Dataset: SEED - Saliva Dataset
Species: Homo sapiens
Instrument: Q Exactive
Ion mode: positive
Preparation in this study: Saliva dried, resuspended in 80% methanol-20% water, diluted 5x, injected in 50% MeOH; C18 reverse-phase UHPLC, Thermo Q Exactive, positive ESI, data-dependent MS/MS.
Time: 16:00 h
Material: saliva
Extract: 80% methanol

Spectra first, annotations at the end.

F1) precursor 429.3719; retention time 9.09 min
(69.070, 7) C5H9+
(71.086, 3) C5H11+
(81.070, 7) C6H9+
(95.085, 14) C7H11+
(97.132, 3)
(109.101, 5) C8H13+
(121.102, 4) C9H13+
(135.119, 3)
(157.101, 3) C12H13+
(159.117, 3) C12H15+
(388.866, 3)
(429.373, 100) C29H49O2+ precursor
F2) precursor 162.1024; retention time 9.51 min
(63.067, 2)
(97.014, 2)
(111.016, 2)
(120.055, 2) C6H6N3+ (C3H6 lost)
(121.064, 2) C6H7N3+•
(122.071, 11) C6H8N3+ (C3H4 lost)
(123.079, 4) C6H9N3+•
(136.086, 3) C7H10N3+ (C2H2 lost)
(138.829, 2)
(162.102, 100) C9H12N3+ precursor
F3) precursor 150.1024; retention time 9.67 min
(67.030, 22) C3H3N2+ (C5H9N lost)
(68.050, 7) C4H6N+ (C4H6N2 lost)
(91.054, 12) C7H7+ (CH5N3 lost)
(109.076, 40) C6H9N2+ (C2H3N lost)
(110.072, 6) C5H8N3+ (C3H4 lost)
(110.084, 12)
(133.076, 12) C8H9N2+ (NH3 lost)
(150.103, 100) C8H12N3+ precursor
F4) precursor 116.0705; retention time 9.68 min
(56.050, 23) C3H6N+ (C2H4O2 lost)
(59.061, 20)
(60.045, 14) C2H6NO+ (C3H4O lost)
(70.065, 100) C4H8N+ pyrrolinium (proline/pyrrolidine immonium)
(73.076, 39)
(74.061, 3)
(76.039, 4)
(85.040, 8)
(116.071, 33) C5H10NO2+ precursor
F5) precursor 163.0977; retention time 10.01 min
(54.034, 74) C3H4N+ (C5H7N3 lost)
(54.064, 4)
(80.037, 21) C4H4N2+•
(81.045, 58) C4H5N2+ (C4H6N2 lost)
(82.053, 42)
(95.060, 5) C5H7N2+ (C3H4N2 lost)
(121.063, 10) C6H7N3+•
(121.077, 6)
(122.071, 100) C6H8N3+ (C2H3N lost)
(123.079, 17) C6H9N3+•
(136.087, 52) C7H10N3+ (HCN lost)
(140.082, 26)
(163.097, 67) C8H11N4+ precursor
F6) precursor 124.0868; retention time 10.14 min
(54.034, 2) C3H4N+ (C3H6N2 lost)
(68.050, 1) C4H6N+ (C2H4N2 lost)
(81.045, 15) C4H5N2+ (C2H5N lost)
(82.053, 14)
(83.056, 1)
(83.060, 10) C4H7N2+ (C2H3N lost)
(95.060, 1) C5H7N2+ (CH3N lost)
(96.068, 1)
(107.060, 1) C6H7N2+ (NH3 lost)
(124.087, 100) C6H10N3+ precursor
F7) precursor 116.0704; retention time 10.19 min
(56.050, 28) C3H6N+ (C2H4O2 lost)
(59.061, 11)
(62.898, 4)
(70.065, 100) C4H8N+ pyrrolinium (proline/pyrrolidine immonium)
(73.076, 55)
(74.097, 9)
(75.092, 5)
(116.071, 35) C5H10NO2+ precursor
F8) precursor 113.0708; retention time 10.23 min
(54.034, 12) C3H4N+ (C2H5NO lost)
(71.061, 13) C3H7N2+ (C2H2O lost)
(83.060, 100) C4H7N2+ (CH2O lost)
(98.007, 2)
(113.071, 9) C5H9N2O+ precursor
F9) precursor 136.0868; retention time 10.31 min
(50.919, 4)
(61.024, 5)
(68.050, 6) C4H6N+ (C3H4N2 lost)
(91.054, 8)
(93.045, 28) C5H5N2+ (C2H5N lost)
(95.060, 33) C5H7N2+ (C2H3N lost)
(96.068, 22)
(109.076, 38) C6H9N2+ (HCN lost)
(119.061, 6) C7H7N2+ (NH3 lost)
(134.071, 9)
(136.087, 100) C7H10N3+ precursor
F10) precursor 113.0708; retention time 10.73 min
(50.936, 2)
(54.034, 12) C3H4N+ (C2H5NO lost)
(59.061, 6) C2H7N2+ (C3H2O lost)
(70.053, 3)
(71.061, 18) C3H7N2+ (C2H2O lost)
(72.081, 13)
(83.061, 100) C4H7N2+ (CH2O lost)
(96.081, 4)
(113.071, 22) C5H9N2O+ precursor
F11) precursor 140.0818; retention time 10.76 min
(56.050, 7) C3H6N+ (C3H4N2O lost)
(57.045, 6) C2H5N2+ (C4H5NO lost)
(58.029, 7) C2H4NO+ (C4H6N2 lost)
(69.920, 5)
(98.071, 100) C4H8N3+ (C2H2O lost)
(98.097, 7)
(99.055, 29) C4H7N2O+ (C2H3N lost)
(99.092, 24)
(116.972, 62)
(122.071, 87) C6H8N3+ (H2O lost)
(140.082, 89) C6H10N3O+ precursor
F12) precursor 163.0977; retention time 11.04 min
(52.031, 3)
(54.034, 60) C3H4N+ (C5H7N3 lost)
(69.950, 4)
(80.037, 33) C4H4N2+•
(81.045, 36) C4H5N2+ (C4H6N2 lost)
(82.053, 31)
(95.060, 7) C5H7N2+ (C3H4N2 lost)
(102.868, 4)
(115.080, 4)
(121.063, 11) C6H7N3+•
(122.071, 100) C6H8N3+ (C2H3N lost)
(123.079, 33) C6H9N3+•
(136.087, 75) C7H10N3+ (HCN lost)
(140.082, 16)
(163.098, 83) C8H11N4+ precursor
F13) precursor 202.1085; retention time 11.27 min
(57.001, 3)
(93.045, 4) C5H5N2+ (C5H7N3 lost)
(120.055, 21) C6H6N3+ (C4H6N2 lost)
(121.063, 6)
(161.082, 100) C8H9N4+ (C2H3N lost)
(162.919, 4)
(179.092, 5)
(183.884, 4)
(202.109, 20) C10H12N5+ precursor
F14) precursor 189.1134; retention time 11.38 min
(59.959, 5)
(67.029, 9) C3H3N2+ (C7H10N2 lost)
(107.060, 100) C6H7N2+ (C4H6N2 lost)
(147.067, 6) C7H7N4+ (C3H6 lost)
(148.087, 88) C8H10N3+ (C2H3N lost)
(149.082, 10) C7H9N4+ (C3H4 lost)
(189.114, 40) C10H13N4+ precursor
F15) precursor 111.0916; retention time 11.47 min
(55.946, 1)
(68.050, 2) C4H6N+ (C2H5N lost)
(69.045, 5) C3H5N2+ (C3H6 lost)
(70.065, 16) C4H8N+ (C2H3N lost)
(83.061, 2) C4H7N2+ (C2H4 lost)
(87.117, 1)
(88.004, 13)
(89.002, 2)
(95.060, 1) C5H7N2+ (CH4 lost)
(97.010, 8)
(111.092, 100) C6H11N2+ precursor
F16) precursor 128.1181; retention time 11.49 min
(58.066, 4)
(59.061, 23) C2H7N2+ (C4H7N lost)
(60.045, 4)
(70.065, 49) C4H8N+ (C2H6N2 lost)
(81.045, 7)
(85.076, 10) C4H9N2+ (C2H5N lost)
(87.092, 50) C4H11N2+ (C2H3N lost)
(88.076, 4)
(111.092, 100) C6H11N2+ (NH3 lost)
(128.118, 7) C6H14N3+ precursor
F17) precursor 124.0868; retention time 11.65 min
(54.034, 6) C3H4N+ (C3H6N2 lost)
(56.050, 2) C3H6N+ (C3H4N2 lost)
(68.050, 1) C4H6N+ (C2H4N2 lost)
(81.045, 32) C4H5N2+ (C2H5N lost)
(82.053, 23)
(83.056, 2)
(83.060, 16) C4H7N2+ (C2H3N lost)
(95.060, 2) C5H7N2+ (CH3N lost)
(96.068, 1)
(107.060, 1) C6H7N2+ (NH3 lost)
(124.087, 100) C6H10N3+ precursor
F18) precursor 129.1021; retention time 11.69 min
(57.070, 6) C4H9+ (C2H4N2O lost)
(59.061, 13) C2H7N2+ (C4H6O lost)
(62.982, 2)
(70.065, 42) C4H8N+ (C2H5NO lost)
(74.097, 8) C4H12N+ (C2HNO lost)
(85.040, 2)
(87.055, 4)
(87.092, 100) C4H11N2+ (C2H2O lost)
(88.051, 3)
(88.076, 19) C4H10NO+ (C2H3N lost)
(129.102, 11) C6H13N2O+ precursor
F19) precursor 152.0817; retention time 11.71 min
(59.061, 11) C2H7N2+ (C5H3NO lost)
(70.065, 9) C4H8N+ (C3H2N2O lost)
(83.060, 12) C4H7N2+ (C3H3NO lost)
(88.004, 35)
(89.002, 10)
(97.010, 27)
(109.076, 20) C6H9N2+ (HNCO lost)
(110.071, 87) C5H8N3+ (C2H2O lost)
(111.020, 5)
(111.055, 12) C5H7N2O+ (C2H3N lost)
(111.067, 26)
(111.092, 31)
(115.964, 6)
(124.087, 48) C6H10N3+ (CO lost)
(133.076, 5)
(134.071, 19) C7H8N3+ (H2O lost)
(135.056, 5) C7H7N2O+ (NH3 lost)
(152.082, 100) C7H10N3O+ precursor
F20) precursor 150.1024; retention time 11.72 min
(68.050, 4) C4H6N+ (C4H6N2 lost)
(82.065, 2) C5H8N+ (C3H4N2 lost)
(83.060, 2) C4H7N2+ (C4H5N lost)
(87.004, 1)
(91.054, 7) C7H7+ (CH5N3 lost)
(92.049, 1)
(107.060, 1) C6H7N2+ (C2H5N lost)
(108.055, 2) C5H6N3+ (C3H6 lost)
(108.081, 2) C7H10N+ (CH2N2 lost)
(109.076, 25) C6H9N2+ (C2H3N lost)
(110.060, 7)
(110.084, 21)
(123.092, 5) C7H11N2+ (HCN lost)
(132.081, 1)
(133.076, 20) C8H9N2+ (NH3 lost)
(134.061, 1)
(134.071, 4) C7H8N3+ (CH4 lost)
(150.103, 100) C8H12N3+ precursor
F21) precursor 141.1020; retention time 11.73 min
(55.055, 6) C4H7+ (C3H6N2O lost)
(58.066, 17) C3H8N+ (C4H5NO lost)
(59.061, 71) C2H7N2+ (C5H6O lost)
(60.045, 10) C2H6NO+ (C5H7N lost)
(70.065, 12) C4H8N+ (C3H5NO lost)
(82.065, 21) C5H8N+ (C2H5NO lost)
(83.049, 23) C5H7O+ (C2H6N2 lost)
(96.081, 7) C6H10N+ (CH3NO lost)
(98.071, 14)
(98.096, 14) C6H12N+ (HNCO lost)
(99.055, 14) C4H7N2O+ (C3H6 lost)
(99.092, 100) C5H11N2+ (C2H2O lost)
(100.076, 15) C5H10NO+ (C2H3N lost)
(100.112, 7)
(101.071, 12) C4H9N2O+ (C3H4 lost)
(116.972, 14)
(122.071, 10)
(141.102, 92) C7H13N2O+ precursor
F22) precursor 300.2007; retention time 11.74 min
(89.060, 100) C4H9O2+
(90.977, 4)
(133.086, 52) C6H13O3+ (C6H17NO4 lost)
(177.113, 15)
(239.150, 2)
(283.175, 36) C12H27O7+ (NH3 lost)
F23) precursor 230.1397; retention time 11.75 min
(58.066, 2) C3H8N+ (C9H8N4 lost)
(59.061, 1) C2H7N2+ (C10H9N3 lost)
(107.061, 2) C6H7N2+ (C6H9N3 lost)
(124.086, 1) C6H10N3+ (C6H6N2 lost)
(148.087, 22) C8H10N3+ (C4H6N2 lost)
(149.072, 6)
(149.082, 1) C7H9N4+ (C5H7N lost)
(172.088, 6) C10H10N3+ (C2H6N2 lost)
(184.889, 13)
(187.098, 1) C10H11N4+ (C2H5N lost)
(188.093, 2) C9H10N5+ (C3H6 lost)
(188.119, 4) C11H14N3+ (CH2N2 lost)
(189.114, 26) C10H13N4+ (C2H3N lost)
(190.097, 2)
(190.121, 1)
(212.119, 1)
(213.115, 4)
(230.141, 100) C12H16N5+ precursor

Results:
F1 (429.3719): The ion is C29H49O2+. Class: Steroids and steroid derivatives. (p = 0.96).
Chance of each structure for C29H48O2 [M+H]+: 6alpha-hydroxystigmast-4-en-3-one, CCC(CCC(C)C1CCC2C3CC(O)C4=CC(=O)CCC4(C)C3CCC12C)C(C)C (0.20); CCC(CCC(C)C1CCC2C3C(=O)C=C4CC(O)CCC4(C)C3CCC12C)C(C)C (0.15); CCC(CCC(C)C1CCC2C3C(C=O)=C4CC(O)CCC4(C)C3CCC12C)C(C)C (0.07); CCC1(C(C)C)OC1CC(C)C1CCC2C3CC=C4CC(O)CCC4(C)C3CCC12C (0.04); CCC(CCC(C)C1CCC2C3CC=C4CC(O)CCC4(C)C3CCC12C)C1(C)CO1 (0.04); other (0.50)
F2 (162.1024): Ion C9H12N3+, likely [M+H]+ of C9H11N3; structure open. (p = 0.93)
F3 (150.1024): The ion is C8H12N3+.
F4 (116.0705): C5H9NO2, seen as [M+H]+; assigned to Proline, O=C(O)C1CCCN1. (p = 0.92).
Chance of each structure for C5H9NO2 [M+H]+: Proline, O=C(O)C1CCCN1 (0.92); other (0.08)
F5 (163.0977): The ion is C8H11N4+. (p = 1.00)
F6 (124.0868): The ion is C6H10N3+.
F7 (116.0704): C5H9NO2, seen as [M+H]+; assigned to Proline, O=C(O)C1CCCN1. (p = 0.92).
Chance of each structure for C5H9NO2 [M+H]+: Proline, O=C(O)C1CCCN1 (0.92); other (0.08)
F8 (113.0708): Ion C5H9N2O+, likely [M+H]+ of C5H8N2O; structure open. (p = 0.91)
F9 (136.0868): The ion is C7H10N3+.
F10 (113.0708): Ion C5H9N2O+, likely [M+H]+ of C5H8N2O; structure open.
F11 (140.0818): Ion C6H10N3O+, likely [M+H]+ of C6H9N3O; structure open.
Chance of each structure: N-(1-methylpyrazol-4-yl)acetamide, CC(=O)Nc1cnn(C)c1 as [M+H]+ (0.07); N-(3-methyl-1H-imidazol-3-ium-5-yl)acetamide, CC(=O)Nc1c[n+](C)c[nH]1 as [M+H]+ (0.04); other (0.89)
F12 (163.0977): The ion is C8H11N4+.
F13 (202.1085): The ion is C10H12N5+.
F14 (189.1134): The ion is C10H13N4+. (p = 0.99)
F15 (111.0916): The ion is C6H11N2+.
F16 (128.1181): The ion is C6H14N3+. (p = 1.00)
F17 (124.0868): The ion is C6H10N3+. (p = 1.00)
F18 (129.1021): Ion C6H13N2O+, likely [M+H]+ of C6H12N2O; structure open.
Chance of each structure for C6H12N2O [M+H]+: N-butanimidoylacetamide, CCCC(=N)NC(C)=O (0.11); CCN=C(C)NC(C)=O (in silico) (0.03); other (0.86)
F19 (152.0817): The ion is C7H10N3O+. (p = 1.00).
Chance of each structure for C7H11N3O2 [M+H-H2O]+: 3-amino-4-(1H-imidazol-5-yl)butanoic acid, NC(CC(=O)O)Cc1cnc[nH]1 (0.30); 1-Methyl-L-histidine, Cn1cnc(CC(N)C(=O)O)c1 (0.04); other (0.66)
F20 (150.1024): The ion is C8H12N3+.
F21 (141.1020): The ion is C7H13N2O+. (p = 1.00)
F22 (300.2007): [M+NH4]+ of C12H26O7: Hexaethylene glycol, OCCOCCOCCOCCOCCOCCO, or an isomer much like it. Class: Organooxygen compounds.
Chance of each structure for C12H26O7 [M+NH4]+: Hexaethylene glycol, OCCOCCOCCOCCOCCOCCO (0.47); other (0.53)
F23 (230.1397): The ion is C12H16N5+.
